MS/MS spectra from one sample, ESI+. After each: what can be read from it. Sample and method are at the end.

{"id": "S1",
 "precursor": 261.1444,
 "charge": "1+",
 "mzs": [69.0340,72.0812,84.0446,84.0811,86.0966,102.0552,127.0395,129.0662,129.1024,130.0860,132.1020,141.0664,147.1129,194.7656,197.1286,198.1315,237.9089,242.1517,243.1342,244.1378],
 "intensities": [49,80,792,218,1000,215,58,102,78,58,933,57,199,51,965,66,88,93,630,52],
 "label": ["C4H5O+","C4H10N+","C4H6NO+","C5H10N+","C5H12N+","C4H8NO2+","C6H7O3+","C5H9N2O2+","C6H13N2O+","C6H12NO2+","C6H14NO2+","C6H9N2O2+","C6H15N2O2+","","C10H17N2O2+ (CH2O2 + H2O lost)","","","","C11H19N2O4+ (H2O lost)",""]}
ID: Ion C11H21N2O5+, likely [M+H]+ of C11H20N2O5; structure open. Likely class: Carboxylic acids and derivatives. RT = 38 s.
Ranked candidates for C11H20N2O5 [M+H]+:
  Glu-Leu, CC(C)CC(NC(=O)C(N)CCC(=O)O)C(=O)O 19%
  glutamylisoleucine, CCC(C)C(NC(=O)C(N)CCC(=O)O)C(=O)O 10%
  none of these 71%

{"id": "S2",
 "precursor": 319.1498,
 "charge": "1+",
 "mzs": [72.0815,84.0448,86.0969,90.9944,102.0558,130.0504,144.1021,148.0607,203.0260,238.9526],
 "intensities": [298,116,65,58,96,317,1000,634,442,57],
 "label": ["C4H10N+","C4H6NO+","C5H12N+","","C4H8NO2+","C5H8NO3+","C7H14NO2+","C5H10NO4+","",""]}
ID: Ion C13H23N2O7+, likely [M+H]+ of C13H22N2O7; structure open. Likely class: Carboxylic acids and derivatives. RT = 49 s.
Ranked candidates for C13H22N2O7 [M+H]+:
  CC(O)C(=O)NC(C(=O)NC(CCC(=O)O)C(=O)O)C(C)C (in silico) 15%
  none of these 85%

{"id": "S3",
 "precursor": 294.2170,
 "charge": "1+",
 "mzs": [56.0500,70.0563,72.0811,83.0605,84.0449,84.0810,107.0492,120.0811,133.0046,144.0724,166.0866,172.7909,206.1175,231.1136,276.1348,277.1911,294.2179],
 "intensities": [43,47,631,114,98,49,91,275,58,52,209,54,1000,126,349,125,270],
 "label": ["C3H6N+","","C4H10N+","C4H7N2+","C4H6NO+","C5H10N+","C7H7O+","C8H10N+","","","C9H12NO2+","","C12H16NO2+ (C4H12N2 lost)","","","C16H25N2O2+ (NH3 lost)","C16H28N3O2+ (precursor)"]}
ID: Ion C16H28N3O2+, likely [M+H]+ of C16H27N3O2; structure open. RT = 52 s.
Ranked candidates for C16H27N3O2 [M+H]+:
  NCCCCNCCCNC(=O)CCc1ccc(O)cc1 (in silico) 19%
  NCCCNCCCCNC(=O)CCc1ccc(O)cc1 (in silico) 5%
  none of these 76%

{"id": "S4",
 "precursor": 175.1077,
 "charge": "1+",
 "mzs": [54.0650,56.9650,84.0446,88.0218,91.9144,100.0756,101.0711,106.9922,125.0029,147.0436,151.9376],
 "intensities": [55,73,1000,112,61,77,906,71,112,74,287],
 "label": ["","","C4H6NO+ (C3H9NO2 lost)","","","C5H10NO+ (C2H5NO2 lost)","C4H9N2O+ (C3H6O2 lost)","","","",""]}
ID: Ion C7H15N2O3+, likely [M+H]+ of C7H14N2O3; structure open. RT = 58 s.
Ranked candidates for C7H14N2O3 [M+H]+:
  Theanine, CCNC(=O)CCC(N)C(=O)O 47%
  none of these 53%

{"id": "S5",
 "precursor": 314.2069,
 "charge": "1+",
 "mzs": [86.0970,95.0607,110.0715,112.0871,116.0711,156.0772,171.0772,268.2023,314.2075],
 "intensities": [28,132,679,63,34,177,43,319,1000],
 "label": ["C5H12N+","C5H7N2+","C5H8N3+","C5H10N3+","C5H10NO2+","C6H10N3O2+","C7H11N2O3+","C14H26N3O2+ (CH2O2 lost)","C15H28N3O4+ (precursor)"]}
ID: The ion is C15H28N3O4+. RT = 59 s

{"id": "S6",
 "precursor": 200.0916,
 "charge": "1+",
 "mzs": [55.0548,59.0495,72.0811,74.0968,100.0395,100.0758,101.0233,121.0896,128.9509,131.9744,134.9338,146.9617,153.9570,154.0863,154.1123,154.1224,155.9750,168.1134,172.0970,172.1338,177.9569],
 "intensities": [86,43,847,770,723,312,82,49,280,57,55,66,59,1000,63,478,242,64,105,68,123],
 "label": ["C4H7+","C3H7O+","C4H10N+","","C4H6NO2+","C5H10NO+","C4H5O3+ (C5H9NO lost)","","","","","","","C8H12NO2+ (CH2O2 lost)","","","","","C8H14NO3+ (CO lost)","",""]}
ID: The ion is C9H14NO4+. RT = 67 s.
Ranked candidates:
  2-(3-carboxypropanoylamino)-3-methylbutanoic acid, CC(C)C(NC(=O)CCC(=O)O)C(=O)O as [M+H-H2O]+ 41%
  2-(2,5-dihydroxypyrrol-1-yl)-3-methylbutanoic acid, CC(C)C(C(=O)O)n1c(O)ccc1O as [M+H]+ 3%
  none of these 56%

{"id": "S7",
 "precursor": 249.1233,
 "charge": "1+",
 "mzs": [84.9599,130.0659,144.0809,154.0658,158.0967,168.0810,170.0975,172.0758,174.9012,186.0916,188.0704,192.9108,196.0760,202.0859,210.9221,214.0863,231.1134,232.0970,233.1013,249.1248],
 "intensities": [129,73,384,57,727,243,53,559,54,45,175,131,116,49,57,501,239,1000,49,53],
 "label": ["","C9H8N+","C10H10N+","C11H8N+ (C2H9NO3 lost)","C11H12N+ (C2H5NO3 lost)","C12H10N+ (CH7NO3 lost)","C12H12N+ (CH5NO3 lost)","C11H10NO+ (C2H7NO2 lost)","","C12H12NO+ (CH5NO2 lost)","C11H10NO2+ (C2H7NO lost)","","C13H10NO+ (2 H2O + NH3 lost)","C12H12NO2+ (CH5NO lost)","","C13H12NO2+ (H2O + NH3 lost)","C13H15N2O2+ (H2O lost)","C13H14NO3+ (NH3 lost)","","C13H17N2O3+ (precursor)"]}
ID: Ion C13H17N2O3+, likely [M+H]+ of C13H16N2O3; structure open. RT = 67 s.
Ranked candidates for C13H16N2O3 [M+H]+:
  2-amino-3-[2-(2-hydroxyethyl)-1H-indol-3-yl]propanoic acid, NC(Cc1c(CCO)[nH]c2ccccc12)C(=O)O 19%
  NC(CC12OCCC1Nc1ccccc12)C(=O)O 3%
  NC(CC12CCOC1Nc1ccccc12)C(=O)O 3%
  none of these 75%

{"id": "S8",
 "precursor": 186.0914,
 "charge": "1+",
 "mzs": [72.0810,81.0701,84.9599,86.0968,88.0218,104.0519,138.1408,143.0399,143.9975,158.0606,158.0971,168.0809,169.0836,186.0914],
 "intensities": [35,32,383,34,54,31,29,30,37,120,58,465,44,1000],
 "label": ["","C6H9+","","","","","","","","C10H8NO+ (C2H4 lost)","C11H12N+ (CO lost)","C12H10N+ (H2O lost)","","C12H12NO+ (precursor)"]}
ID: The ion is C12H12NO+. RT = 69 s

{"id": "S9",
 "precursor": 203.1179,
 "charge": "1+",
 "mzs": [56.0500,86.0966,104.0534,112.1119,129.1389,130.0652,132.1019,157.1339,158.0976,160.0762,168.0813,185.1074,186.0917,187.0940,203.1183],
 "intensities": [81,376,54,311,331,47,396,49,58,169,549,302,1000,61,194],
 "label": ["C3H6N+","","","","","C9H8N+ (C3H7NO lost)","","","C11H12N+ (CH3NO lost)","C10H10NO+ (C2H5N lost)","C12H10N+ (H2O + NH3 lost)","C12H13N2+ (H2O lost)","C12H12NO+ (NH3 lost)","","C12H15N2O+ (precursor)"]}
ID: The ion is C12H15N2O+. RT = 72 s

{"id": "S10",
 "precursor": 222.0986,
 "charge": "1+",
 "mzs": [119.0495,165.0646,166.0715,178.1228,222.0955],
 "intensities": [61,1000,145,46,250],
 "label": ["","C6H7N5O+•","","",""]}
ID: Ion C9H12N5O2+, likely [M+H]+ of C9H11N5O2; structure open. Likely class: Pteridines and derivatives. RT = 79 s.
Ranked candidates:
  Isosepiapterin, CCC(=O)C1=Nc2c([nH]c(N)nc2=O)NC1 as [M+H]+ 30%
  Dihydrobiopterin, CC(O)C(O)C1=Nc2c([nH]c(N)nc2=O)NC1 as [M+H-H2O]+ 7%
  none of these 63%

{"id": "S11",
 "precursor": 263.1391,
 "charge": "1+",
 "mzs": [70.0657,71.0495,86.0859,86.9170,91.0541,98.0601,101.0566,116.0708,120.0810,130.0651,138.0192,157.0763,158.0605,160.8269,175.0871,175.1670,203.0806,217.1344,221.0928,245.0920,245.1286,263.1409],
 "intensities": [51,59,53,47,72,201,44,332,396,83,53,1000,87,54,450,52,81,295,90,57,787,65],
 "label": ["C4H8N+","C4H7O+","","","C7H7+","C5H8NO+","","C5H10NO2+","C8H10N+","C9H8N+","C6H4NO3+","C10H9N2+","C10H8NO+","","C10H11N2O+ (C4H8O2 lost)","","","C13H17N2O+ (CH2O2 lost)","C11H13N2O3+ (C3H6 lost)","","C14H17N2O2+ (H2O lost)","C14H19N2O3+ (precursor)"]}
ID: The ion is C14H19N2O3+. Likely class: Carboxylic acids and derivatives. RT = 120 s

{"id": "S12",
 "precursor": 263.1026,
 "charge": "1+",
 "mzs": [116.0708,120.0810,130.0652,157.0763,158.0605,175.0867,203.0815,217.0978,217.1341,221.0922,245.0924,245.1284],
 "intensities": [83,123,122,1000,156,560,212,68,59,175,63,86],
 "label": ["C5H10NO2+","C8H10N+","C9H8N+","C10H9N2+","C10H8NO+","C10H11N2O+ (C3H4O3 lost)","C11H11N2O2+ (C2H4O2 lost)","C12H13N2O2+ (CH2O2 lost)","","C11H13N2O3+ (C2H2O lost)","C13H13N2O3+ (H2O lost)",""]}
ID: Ion C13H15N2O4+, likely [M+H]+ of C13H14N2O4; structure open. Likely class: Indoles and derivatives. RT = 123 s.
Ranked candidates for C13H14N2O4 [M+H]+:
  CC(=O)N1C(C(=O)O)CC2(O)c3ccccc3NC12 40%
  2-acetamido-3-(2-oxo-1,3-dihydroindol-3-yl)propanoic acid, CC(=O)NC(CC1C(=O)Nc2ccccc21)C(=O)O 16%
  none of these 44%

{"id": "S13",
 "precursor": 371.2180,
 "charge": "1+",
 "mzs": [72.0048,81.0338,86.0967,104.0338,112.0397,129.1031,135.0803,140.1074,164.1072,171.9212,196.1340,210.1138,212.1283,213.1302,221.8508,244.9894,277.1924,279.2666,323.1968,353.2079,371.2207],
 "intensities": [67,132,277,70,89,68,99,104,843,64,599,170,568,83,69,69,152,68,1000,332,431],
 "label": ["","C5H5O+","C5H12N+","C3H6NO3+","C5H6NO2+","C6H13N2O+","C9H11O+","C8H14NO+","C10H14NO+","","C11H18NO2+","","C11H18NO3+","","","","C16H25N2O2+ (C2H6O4 lost)","","C17H27N2O4+ (CH4O2 lost)","C18H29N2O5+ (H2O lost)","C18H31N2O6+ (precursor)"]}
ID: Tentative composition C18H31N2O6+. RT = 123 s

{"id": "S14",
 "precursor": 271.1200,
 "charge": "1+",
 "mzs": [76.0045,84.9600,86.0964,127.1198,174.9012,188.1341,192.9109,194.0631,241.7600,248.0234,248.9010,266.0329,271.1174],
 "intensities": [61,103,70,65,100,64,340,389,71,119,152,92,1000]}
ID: No annotation. RT = 144 s

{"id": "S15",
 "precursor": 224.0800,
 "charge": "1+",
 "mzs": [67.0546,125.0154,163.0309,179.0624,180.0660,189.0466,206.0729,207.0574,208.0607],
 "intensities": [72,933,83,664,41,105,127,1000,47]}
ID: Unassigned. RT = 145 s

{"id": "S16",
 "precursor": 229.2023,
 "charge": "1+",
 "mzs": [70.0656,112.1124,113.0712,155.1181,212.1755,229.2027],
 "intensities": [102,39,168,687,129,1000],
 "label": ["C4H8N+","C7H14N+","C5H9N2O+","C8H15N2O+ (C3H10N2 lost)","C11H22N3O+ (NH3 lost)","C11H25N4O+ (precursor)"]}
ID: Ion C11H25N4O+, likely [M+H]+ of C11H24N4O; structure open. RT = 149 s.
Ranked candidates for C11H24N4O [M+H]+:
  NCCCNCCCCN1CCCNC1=O (in silico) 15%
  N-(3-aminopropyl)-N'-(3-isocyanatopropyl)butane-1,4-diamine, NCCCNCCCCNCCCN=C=O 3%
  none of these 82%

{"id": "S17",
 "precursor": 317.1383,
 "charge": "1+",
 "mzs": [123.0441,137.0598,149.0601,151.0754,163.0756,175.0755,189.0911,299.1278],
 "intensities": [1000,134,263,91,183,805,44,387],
 "label": ["C7H7O2+","C8H9O2+","C9H9O2+","C9H11O2+","C10H11O2+","C11H11O2+","C12H13O2+","C18H19O4+ (H2O lost)"]}
ID: The ion is C18H21O5+. RT = 152 s

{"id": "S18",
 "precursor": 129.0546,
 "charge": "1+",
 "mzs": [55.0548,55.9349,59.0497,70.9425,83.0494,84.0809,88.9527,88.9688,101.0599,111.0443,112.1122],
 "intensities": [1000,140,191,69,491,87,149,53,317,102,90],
 "label": ["C4H7+ (C2H2O3 lost)","","C3H7O+ (C3H2O2 lost)","","C5H7O+ (CH2O2 lost)","","","","C5H9O2+ (CO lost)","C6H7O2+ (H2O lost)",""]}
ID: The ion is C6H9O3+. Another ion of the same compound would help confirm this. RT = 152 s

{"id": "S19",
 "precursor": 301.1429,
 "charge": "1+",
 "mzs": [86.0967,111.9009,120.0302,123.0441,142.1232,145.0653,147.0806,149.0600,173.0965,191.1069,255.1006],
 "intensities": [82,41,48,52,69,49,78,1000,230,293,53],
 "label": ["","","","C7H7O2+","","C10H9O+","C10H11O+","C9H9O2+","C12H13O+","C12H15O2+",""]}
ID: The ion is C18H21O4+. RT = 157 s

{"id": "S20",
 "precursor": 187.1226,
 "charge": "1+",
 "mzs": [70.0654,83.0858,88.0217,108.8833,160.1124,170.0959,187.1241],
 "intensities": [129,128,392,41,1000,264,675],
 "label": ["C4H8N+","C6H11+","","","C11H14N+ (HCN lost)","C12H12N+ (NH3 lost)","C12H15N2+ (precursor)"]}
ID: The ion is C12H15N2+. RT = 157 s

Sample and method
Organism or sample type: Rattus norvegicus
Instrument: Q Exactive
Preparation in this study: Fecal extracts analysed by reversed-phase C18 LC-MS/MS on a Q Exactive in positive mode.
Treatment: prebiotic diet
Setting: normal light-dark cycle
Material: feces
Project: ONR Primary - Rat - fecal
MassIVE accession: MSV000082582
